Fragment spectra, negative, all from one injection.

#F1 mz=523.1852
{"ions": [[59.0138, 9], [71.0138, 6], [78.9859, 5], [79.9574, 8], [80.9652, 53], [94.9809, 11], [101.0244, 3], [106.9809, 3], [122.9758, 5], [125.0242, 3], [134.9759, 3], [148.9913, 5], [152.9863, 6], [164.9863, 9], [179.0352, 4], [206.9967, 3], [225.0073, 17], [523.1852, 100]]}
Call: C22H35O12S-; most likely C22H36O12S as [M-H]-. No structure assigned. CE 27.5.
Fragment ions: 59.0138 C2H3O2-; 71.0138 C3H3O2-; 78.9859 CH3O2S-; 80.9652 HO3S-; 94.9809 CH3O3S-; 101.0244 C4H5O3-; 106.9809 C2H3O3S-; 122.9758 C2H3O4S-; 125.0242 C6H5O3-; 134.9759 C3H3O4S-; 148.9913 C4H5O4S-; 152.9863 C3H5O5S-; 164.9863 C4H5O5S-; 179.0352 C9H7O4-; 206.9967 C6H7O6S-; 225.0073 C6H9O7S-; 523.1852 C22H35O12S- precursor

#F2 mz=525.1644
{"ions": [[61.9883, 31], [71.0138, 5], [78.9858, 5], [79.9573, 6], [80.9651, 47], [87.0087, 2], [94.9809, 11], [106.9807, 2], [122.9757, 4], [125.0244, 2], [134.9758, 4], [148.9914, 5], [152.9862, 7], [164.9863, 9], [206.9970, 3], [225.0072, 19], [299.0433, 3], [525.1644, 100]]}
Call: Ion formula C21H33O13S-; adduct and structure open. CE 27.5.
Fragment ions: 71.0138 C3H3O2-; 78.9858 CH3O2S-; 80.9651 HO3S-; 87.0087 C3H3O3-; 94.9809 CH3O3S-; 106.9807 C2H3O3S-; 122.9757 C2H3O4S-; 125.0244 C6H5O3-; 134.9758 C3H3O4S-; 148.9914 C4H5O4S-; 152.9862 C3H5O5S-; 164.9863 C4H5O5S-; 206.9970 C6H7O6S-; 525.1644 C21H33O13S- precursor

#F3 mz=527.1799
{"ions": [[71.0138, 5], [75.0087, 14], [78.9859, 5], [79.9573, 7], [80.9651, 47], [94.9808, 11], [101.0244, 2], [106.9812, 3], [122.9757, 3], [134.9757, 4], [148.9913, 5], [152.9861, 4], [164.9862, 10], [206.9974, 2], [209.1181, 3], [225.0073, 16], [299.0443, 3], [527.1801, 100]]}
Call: C21H35O13S-; most likely C21H36O13S as [M-H]-. No structure assigned. CE 27.5.
Fragment ions: 71.0138 C3H3O2-; 75.0087 C2H3O3-; 78.9859 CH3O2S-; 80.9651 HO3S-; 94.9808 CH3O3S-; 101.0244 C4H5O3-; 106.9812 C2H3O3S-; 122.9757 C2H3O4S-; 134.9757 C3H3O4S-; 148.9913 C4H5O4S-; 152.9861 C3H5O5S-; 164.9862 C4H5O5S-; 206.9974 C6H7O6S-; 209.1181 C12H17O3-; 225.0073 C6H9O7S-; 299.0443 C9H15O9S-; 527.1801 C21H35O13S- precursor

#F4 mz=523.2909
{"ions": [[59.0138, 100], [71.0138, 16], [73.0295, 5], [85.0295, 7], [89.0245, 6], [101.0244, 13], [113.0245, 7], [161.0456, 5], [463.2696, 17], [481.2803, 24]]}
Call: Ion formula C28H43O9-; adduct and structure open. CE 27.5.
Fragment ions: 59.0138 C2H3O2-; 71.0138 C3H3O2-; 73.0295 C3H5O2-; 85.0295 C4H5O2-; 89.0245 C3H5O3-; 101.0244 C4H5O3-; 113.0245 C5H5O3-; 161.0456 C6H9O5-

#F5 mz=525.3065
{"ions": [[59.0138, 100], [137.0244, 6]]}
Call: C28H45O9-; most likely C28H46O9 as [M-H]-. No structure assigned. CE 27.5.
Fragment ions: 59.0138 C2H3O2-; 137.0244 C7H5O3-

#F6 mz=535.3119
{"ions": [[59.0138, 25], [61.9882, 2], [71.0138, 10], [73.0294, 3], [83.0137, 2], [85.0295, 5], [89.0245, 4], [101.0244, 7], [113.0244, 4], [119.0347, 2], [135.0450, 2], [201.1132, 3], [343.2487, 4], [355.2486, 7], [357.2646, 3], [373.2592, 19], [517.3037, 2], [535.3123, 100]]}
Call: C26H47O11-; most likely C26H48O11 as [M-H]-. No structure assigned. CE 27.5.
Fragment ions: 59.0138 C2H3O2-; 71.0138 C3H3O2-; 73.0294 C3H5O2-; 83.0137 C4H3O2-; 85.0295 C4H5O2-; 89.0245 C3H5O3-; 101.0244 C4H5O3-; 113.0244 C5H5O3-; 119.0347 C4H7O4-; 135.0450 C8H7O2-; 201.1132 C10H17O4-; 517.3037 C26H45O10-; 535.3123 C26H47O11- precursor

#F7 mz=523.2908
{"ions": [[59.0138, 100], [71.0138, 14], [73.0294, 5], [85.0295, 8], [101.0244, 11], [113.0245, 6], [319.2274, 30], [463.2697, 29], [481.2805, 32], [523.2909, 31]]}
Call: Ion formula C28H43O9-; adduct and structure open. CE 27.5.
Fragment ions: 59.0138 C2H3O2-; 71.0138 C3H3O2-; 73.0294 C3H5O2-; 85.0295 C4H5O2-; 101.0244 C4H5O3-; 113.0245 C5H5O3-; 523.2909 C28H43O9- precursor

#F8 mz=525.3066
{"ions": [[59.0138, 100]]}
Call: C28H45O9-; most likely C28H46O9 as [M-H]-. No structure assigned. CE 27.5.
Fragment ions: 59.0138 C2H3O2-

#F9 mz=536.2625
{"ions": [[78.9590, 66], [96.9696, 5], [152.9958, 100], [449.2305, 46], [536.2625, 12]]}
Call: C24H43NO10P-; most likely C24H44NO10P as [M-H]-. No structure assigned. CE 27.5.
Fragment ions: 78.9590 O3P-; 96.9696 H2O4P-; 152.9958 C3H6O5P-; 536.2625 C24H43NO10P- precursor

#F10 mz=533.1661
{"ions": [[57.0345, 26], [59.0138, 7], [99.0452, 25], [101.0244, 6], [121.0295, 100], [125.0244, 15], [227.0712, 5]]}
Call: C26H29O12-; most likely C26H30O12 as [M-H]-. No structure assigned. CE 27.5.
Fragment ions: 57.0345 C3H5O-; 59.0138 C2H3O2-; 99.0452 C5H7O2-; 101.0244 C4H5O3-; 121.0295 C7H5O2-; 125.0244 C6H5O3-; 227.0712 C14H11O3-

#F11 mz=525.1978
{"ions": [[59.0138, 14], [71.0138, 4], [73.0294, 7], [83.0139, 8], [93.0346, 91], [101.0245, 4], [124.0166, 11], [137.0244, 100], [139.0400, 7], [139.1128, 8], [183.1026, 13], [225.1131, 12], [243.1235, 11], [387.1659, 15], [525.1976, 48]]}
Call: C25H33O12-; most likely C25H34O12 as [M-H]-. No structure assigned. CE 27.5.
Fragment ions: 59.0138 C2H3O2-; 71.0138 C3H3O2-; 73.0294 C3H5O2-; 83.0139 C4H3O2-; 93.0346 C6H5O-; 101.0245 C4H5O3-; 124.0166 C6H4O3-•; 137.0244 C7H5O3-; 139.0400 C7H7O3-; 139.1128 C9H15O-; 183.1026 C10H15O3-; 225.1131 C12H17O4-; 525.1976 C25H33O12- precursor

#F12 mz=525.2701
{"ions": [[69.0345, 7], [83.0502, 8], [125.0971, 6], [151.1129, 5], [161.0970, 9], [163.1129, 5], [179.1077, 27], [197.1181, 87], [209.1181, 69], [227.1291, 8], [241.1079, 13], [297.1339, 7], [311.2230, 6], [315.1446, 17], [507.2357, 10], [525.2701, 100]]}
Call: C27H41O10-; most likely C27H42O10 as [M-H]-. No structure assigned. CE 27.5.
Fragment ions: 69.0345 C4H5O-; 83.0502 C5H7O-; 125.0971 C8H13O-; 151.1129 C10H15O-; 161.0970 C11H13O-; 163.1129 C11H15O-; 179.1077 C11H15O2-; 197.1181 C11H17O3-; 209.1181 C12H17O3-; 227.1291 C12H19O4-; 311.2230 C18H31O4-; 525.2701 C27H41O10- precursor

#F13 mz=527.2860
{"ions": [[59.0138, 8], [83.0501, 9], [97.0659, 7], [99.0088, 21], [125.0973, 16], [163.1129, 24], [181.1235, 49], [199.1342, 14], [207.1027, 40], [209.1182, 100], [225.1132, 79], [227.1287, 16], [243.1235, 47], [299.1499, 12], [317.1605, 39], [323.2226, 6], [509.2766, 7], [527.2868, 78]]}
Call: Ion formula C27H43O10-; adduct and structure open. CE 27.5.
Fragment ions: 59.0138 C2H3O2-; 83.0501 C5H7O-; 97.0659 C6H9O-; 99.0088 C4H3O3-; 125.0973 C8H13O-; 163.1129 C11H15O-; 181.1235 C11H17O2-; 199.1342 C11H19O3-; 207.1027 C12H15O3-; 209.1182 C12H17O3-; 225.1132 C12H17O4-; 509.2766 C27H41O9-; 527.2868 C27H43O10- precursor

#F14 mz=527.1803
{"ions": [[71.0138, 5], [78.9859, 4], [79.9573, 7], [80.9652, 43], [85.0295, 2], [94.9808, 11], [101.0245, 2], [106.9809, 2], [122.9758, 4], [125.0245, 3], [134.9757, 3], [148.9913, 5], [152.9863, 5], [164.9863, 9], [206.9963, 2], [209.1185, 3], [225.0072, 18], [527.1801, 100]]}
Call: C21H35O13S-; most likely C21H36O13S as [M-H]-. No structure assigned. CE 27.5.
Fragment ions: 71.0138 C3H3O2-; 78.9859 CH3O2S-; 80.9652 HO3S-; 85.0295 C4H5O2-; 94.9808 CH3O3S-; 101.0245 C4H5O3-; 106.9809 C2H3O3S-; 122.9758 C2H3O4S-; 125.0245 C6H5O3-; 134.9757 C3H3O4S-; 148.9913 C4H5O4S-; 152.9863 C3H5O5S-; 164.9863 C4H5O5S-; 209.1185 C12H17O3-; 527.1801 C21H35O13S- precursor

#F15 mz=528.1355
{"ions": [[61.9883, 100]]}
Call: Formula only (level 4): ion C22H26NO14-; adduct uncertain. CE 27.5.

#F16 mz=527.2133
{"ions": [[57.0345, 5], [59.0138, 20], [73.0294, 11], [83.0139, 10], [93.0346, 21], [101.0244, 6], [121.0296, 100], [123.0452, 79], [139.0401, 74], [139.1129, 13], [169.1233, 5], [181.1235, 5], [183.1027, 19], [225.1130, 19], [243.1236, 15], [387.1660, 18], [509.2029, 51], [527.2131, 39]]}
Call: C25H35O12-; most likely C25H36O12 as [M-H]-. No structure assigned. CE 27.5.
Fragment ions: 57.0345 C3H5O-; 59.0138 C2H3O2-; 73.0294 C3H5O2-; 83.0139 C4H3O2-; 93.0346 C6H5O-; 101.0244 C4H5O3-; 121.0296 C7H5O2-; 123.0452 C7H7O2-; 139.0401 C7H7O3-; 139.1129 C9H15O-; 169.1233 C10H17O2-; 181.1235 C11H17O2-; 183.1027 C10H15O3-; 527.2131 C25H35O12- precursor

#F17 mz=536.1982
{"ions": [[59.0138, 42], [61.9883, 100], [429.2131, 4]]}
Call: Precursor ion composition C22H34NO14-; no structure assigned. CE 27.5.
Fragment ions: 59.0138 C2H3O2-

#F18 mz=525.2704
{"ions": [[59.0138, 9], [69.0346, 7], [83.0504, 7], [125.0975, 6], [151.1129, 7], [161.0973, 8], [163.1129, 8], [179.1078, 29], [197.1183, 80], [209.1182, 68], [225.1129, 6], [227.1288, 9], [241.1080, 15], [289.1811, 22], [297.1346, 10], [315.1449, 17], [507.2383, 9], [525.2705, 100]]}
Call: Ion formula C27H41O10-; adduct and structure open. CE 27.5.
Fragment ions: 59.0138 C2H3O2-; 69.0346 C4H5O-; 83.0504 C5H7O-; 125.0975 C8H13O-; 151.1129 C10H15O-; 161.0973 C11H13O-; 163.1129 C11H15O-; 179.1078 C11H15O2-; 197.1183 C11H17O3-; 209.1182 C12H17O3-; 227.1288 C12H19O4-; 241.1080 C12H17O5-; 289.1811 C18H25O3-; 297.1346 C15H21O6-; 525.2705 C27H41O10- precursor

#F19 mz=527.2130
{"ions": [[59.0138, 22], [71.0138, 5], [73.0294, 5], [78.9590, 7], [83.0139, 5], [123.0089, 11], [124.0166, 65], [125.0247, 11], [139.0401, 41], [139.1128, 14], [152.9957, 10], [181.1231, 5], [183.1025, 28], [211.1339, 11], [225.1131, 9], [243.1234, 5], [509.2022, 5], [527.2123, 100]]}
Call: C25H35O12-; most likely C25H36O12 as [M-H]-. No structure assigned. CE 27.5.
Fragment ions: 59.0138 C2H3O2-; 71.0138 C3H3O2-; 73.0294 C3H5O2-; 83.0139 C4H3O2-; 124.0166 C6H4O3-•; 125.0247 C6H5O3-; 139.0401 C7H7O3-; 139.1128 C9H15O-; 181.1231 C11H17O2-; 183.1025 C10H15O3-; 211.1339 C12H19O3-; 225.1131 C12H17O4-; 527.2123 C25H35O12- precursor

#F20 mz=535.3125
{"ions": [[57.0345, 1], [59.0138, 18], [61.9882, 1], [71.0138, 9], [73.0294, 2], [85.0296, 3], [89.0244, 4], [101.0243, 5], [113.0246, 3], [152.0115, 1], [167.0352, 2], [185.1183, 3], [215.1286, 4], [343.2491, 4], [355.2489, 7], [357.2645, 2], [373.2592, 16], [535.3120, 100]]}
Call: C26H47O11-; most likely C26H48O11 as [M-H]-. No structure assigned. CE 27.5.
Fragment ions: 57.0345 C3H5O-; 59.0138 C2H3O2-; 71.0138 C3H3O2-; 73.0294 C3H5O2-; 85.0296 C4H5O2-; 89.0244 C3H5O3-; 101.0243 C4H5O3-; 113.0246 C5H5O3-; 167.0352 C8H7O4-; 185.1183 C10H17O3-; 343.2491 C19H35O5-; 535.3120 C26H47O11- precursor

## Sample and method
Study organism: Canna indica
MS platform: Q Exactive
Project: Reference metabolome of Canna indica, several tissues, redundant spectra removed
